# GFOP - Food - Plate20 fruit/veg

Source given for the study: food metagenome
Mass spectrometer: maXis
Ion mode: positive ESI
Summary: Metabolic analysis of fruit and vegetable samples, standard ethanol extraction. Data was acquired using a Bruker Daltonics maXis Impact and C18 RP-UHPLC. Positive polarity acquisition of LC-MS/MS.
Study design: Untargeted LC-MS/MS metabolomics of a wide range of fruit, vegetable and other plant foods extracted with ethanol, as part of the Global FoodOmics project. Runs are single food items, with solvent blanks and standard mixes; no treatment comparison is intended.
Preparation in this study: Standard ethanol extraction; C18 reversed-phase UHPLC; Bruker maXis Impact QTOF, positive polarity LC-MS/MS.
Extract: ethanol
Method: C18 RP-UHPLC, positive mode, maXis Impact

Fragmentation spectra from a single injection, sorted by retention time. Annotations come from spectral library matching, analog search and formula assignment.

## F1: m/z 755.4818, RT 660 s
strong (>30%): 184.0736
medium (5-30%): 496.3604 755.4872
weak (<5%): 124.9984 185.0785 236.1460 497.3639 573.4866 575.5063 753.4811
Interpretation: No confident match or formula.

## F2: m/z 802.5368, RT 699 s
strong (>30%): 146.9817 [C2H5NaO4P+] 619.4712 620.4720 743.4628 [C41H69NaO8P+ loss of C3H9N] 744.4685 [C41H70NaO8P+•] 802.5359 [C44H78NNaO8P+ (precursor)]
medium (5-30%): 597.4891 [C39H65O4+] 598.4953 621.4792 745.4708
Interpretation: Lipid PC 36:5 (C44H78NO8P, [M+Na]+); chains and positions are not fixed. (p = 0.98)

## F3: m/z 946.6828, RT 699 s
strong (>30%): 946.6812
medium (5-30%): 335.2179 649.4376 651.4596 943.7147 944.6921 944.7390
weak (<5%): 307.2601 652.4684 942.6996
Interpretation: No confident match or formula.

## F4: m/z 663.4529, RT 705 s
strong (>30%): 495.2659 [C30H40O4P+ loss of C12H24] 496.2684 551.3281 [C34H48O4P+ loss of C8H16] 607.3916 [C38H56O4P+ loss of C4H8]
medium (5-30%): 439.2026 [C26H32O4P+] 440.2077 552.3315 553.3353 608.3953 663.4527 [C42H64O4P+ (precursor)]
Interpretation: C42H63O4P, seen as [M+H]+. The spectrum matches Tris(2,4-di-tert-butylphenyl)phosphate, c1(C(C)(C)C)cc(C(C)(C)C)ccc1OP(=O)(Oc1ccc(C(C)(C)C)cc1C(C)(C)C)Oc1ccc(C(C)(C)C)cc1C(C)(C)C (MSI level 2). Belongs to Organic phosphoric acids and derivatives.

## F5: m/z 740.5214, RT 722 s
strong (>30%): 599.5038 [C39H67O4+ loss of C2H8NO4P] 600.5048
medium (5-30%): 120.9664 164.0072 574.4905 596.4787 [C35H67NO4P+ loss of C6H8O4] 601.5154 694.4559 737.4938 738.6130
Interpretation: Lipid: PE 36:4 (C41H74NO8P, [M+H]+).

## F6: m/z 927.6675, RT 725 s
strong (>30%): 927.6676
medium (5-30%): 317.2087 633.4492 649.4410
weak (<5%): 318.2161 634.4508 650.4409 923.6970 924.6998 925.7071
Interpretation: Unassigned.

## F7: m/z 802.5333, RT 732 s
strong (>30%): 146.9826 [C2H5NaO4P+] 619.4714 620.4721 743.4624 [C41H69NaO8P+ loss of C3H9N] 744.4656 802.5333 [C44H78NNaO8P+ (precursor)]
medium (5-30%): 597.4865 598.4913 621.4781 745.4650
Interpretation: Composition C44H78NNaO8P+; not identified further. Class: Glycerophospholipids. (p = 0.98)

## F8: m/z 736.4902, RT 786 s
strong (>30%): 599.5032 734.5947
medium (5-30%): 120.9659 164.0082 [C2H8NNaO4P+] 474.3783 573.4896 [C37H65O4+ loss of C2H7NNaO4P] 595.4684 [C37H64NaO4+ loss of C2H8NO4P] 600.5060 693.4462 [C37H67NaO8P+ loss of C2H5N] 736.4901 [C39H72NNaO8P+ (precursor)]
Interpretation: Ion C39H72NNaO8P+, likely [M+Na]+ of C39H72NO8P; structure open. Class: Glycerophospholipids. (p = 0.94)
